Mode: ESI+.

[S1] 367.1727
major (20-100%) | 105.069 [C8H9+],107.085 [C8H11+],109.064 [C7H9O+],119.085 [C9H11+],135.079 [C9H11O+],161.095 [C11H13O+],173.095 [C12H13O+],187.111 [C13H15O+],201.089 [C13H13O2+],203.105 [C13H15O2+],215.105 [C14H15O2+],229.121 [C15H17O2+],243.099,243.136 [C16H19O2+],257.115 [C16H17O3+],261.110 [C15H17O4+],271.095 [C16H15O4+],275.126 [C16H19O4+],285.147 [C18H21O3+],289.106 [C16H17O5+],303.121 [C17H19O5+],303.157 [C18H23O4+],321.131 [C17H21O6+],331.115,331.152 [C19H23O5+],349.126,349.163 [C19H25O6+],367.172 [C19H27O7+ (precursor)]
Interpretation: Ion C19H27O7+, likely [M+H]+ of C19H26O7; structure open. Eluted at 5.3 min.

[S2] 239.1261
major (20-100%) | 239.126 [C13H19O4+ (precursor)]
moderate (5-20%) | 119.085 [C9H11+],133.100 [C10H13+],137.059 [C8H9O2+],137.095 [C9H13O+],139.074 [C8H11O2+],161.095 [C11H13O+],175.110 [C12H15O+],179.069 [C10H11O3+],179.105 [C11H15O2+],193.121 [C12H17O2+],221.116 [C13H17O3+]
minor (0-5%) | 83.049 [C5H7O+],93.069 [C7H9+],95.048 [C6H7O+],105.069 [C8H9+],107.085 [C8H11+],109.064 [C7H9O+],123.079 [C8H11O+],135.079 [C9H11O+],147.079 [C10H11O+],151.074 [C9H11O2+],151.111 [C10H15O+],165.053 [C9H9O3+],165.090 [C10H13O2+],193.084 [C11H13O3+],203.105 [C13H15O2+],207.099
Interpretation: Ion C13H19O4+, likely [M+H]+ of C13H18O4; structure open. Eluted at 5.3 min.

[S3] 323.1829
major (20-100%) | 131.069 [C6H11O3+],151.074 [C9H11O2+],167.069 [C9H11O3+]
moderate (5-20%) | 95.048 [C6H7O+],95.085 [C7H11+],103.075 [C5H11O2+],109.064 [C7H9O+],109.100 [C8H13+],119.085 [C9H11+],123.079 [C8H11O+],137.095 [C9H13O+],145.100 [C11H13+],157.100 [C12H13+],169.085 [C9H13O3+],189.090 [C12H13O2+],199.110,203.105 [C13H15O2+],217.121 [C14H17O2+],231.100,231.136 [C15H19O2+],245.115 [C15H17O3+],259.131 [C16H19O3+],277.142 [C16H21O4+],287.126,287.162 [C18H23O3+],305.137,305.173 [C18H25O4+],323.183 [C18H27O5+ (precursor)]
Interpretation: The ion is C18H27O5+. Eluted at 5.3 min.

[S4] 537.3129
major (20-100%) | 537.313 [C28H45N2O8+ (precursor)]
moderate (5-20%) | 94.064 [C6H8N+],102.054 [C4H8NO2+],114.091 [C6H12NO+],178.121 [C11H16NO+],196.132 [C11H18NO2+],336.251 [C20H34NO3+],437.298 [C24H41N2O5+],487.277 [C27H39N2O6+],519.303 [C28H43N2O7+]
minor (0-5%) | 93.069 [C7H9+],96.080 [C6H10N+],105.069 [C8H9+],107.085 [C8H11+],119.085 [C9H11+],133.100 [C10H13+],150.127 [C10H16N+],161.095 [C11H13O+],168.137 [C10H18NO+],214.142 [C11H20NO3+],318.241 [C20H32NO2+],327.241 [C21H31N2O+],345.251 [C21H33N2O2+],384.251 [C24H34NO3+],402.261 [C24H36NO4+],419.288 [C24H39N2O4+],420.271 [C24H38NO5+],505.288 [C27H41N2O7+]
Interpretation: The ion is C28H45N2O8+. Eluted at 5.3 min.

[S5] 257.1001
major (20-100%) | 93.069 [C7H9+],121.064 [C8H9O+],137.059 [C8H9O2+],147.043 [C9H7O2+],149.059 [C9H9O2+],165.054 [C9H9O3+],179.069 [C10H11O3+],193.048 [C10H9O4+],207.064 [C11H11O4+],225.074 [C11H13O5+],243.085 [C11H15O6+]
moderate (5-20%) | 91.054 [C7H7+],95.048 [C6H7O+],109.064 [C7H9O+],119.048 [C8H7O+],119.085 [C9H11+],123.043 [C7H7O2+],133.100 [C10H13+],151.074 [C9H11O2+],155.069 [C8H11O3+],161.095 [C11H13O+],165.090 [C10H13O2+],175.038 [C10H7O3+],179.105 [C11H15O2+],181.085 [C10H13O3+],197.079 [C10H13O4+],207.099,211.059 [C10H11O5+]
Interpretation: Ion C12H17O6+, likely [M+H]+ of C12H16O6; structure open. Eluted at 5.3 min.

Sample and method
Source given for the study: environmental samples
Mass spectrometer: Q Exactive
Preparation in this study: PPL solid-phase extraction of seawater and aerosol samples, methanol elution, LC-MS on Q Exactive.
Study design: Non-targeted metabolomics of solid-phase extracted dissolved organic matter from seawater and sea spray aerosol produced in a marine aerosol reactor tank during induced phytoplankton blooms. Samples come from several bloom stages and blanks.
Time: bloom 3
Material: seawater dissolved organic matter
Extract: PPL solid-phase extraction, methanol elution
Study: IIN - MART2018 Sea Spray Aerosol
MassIVE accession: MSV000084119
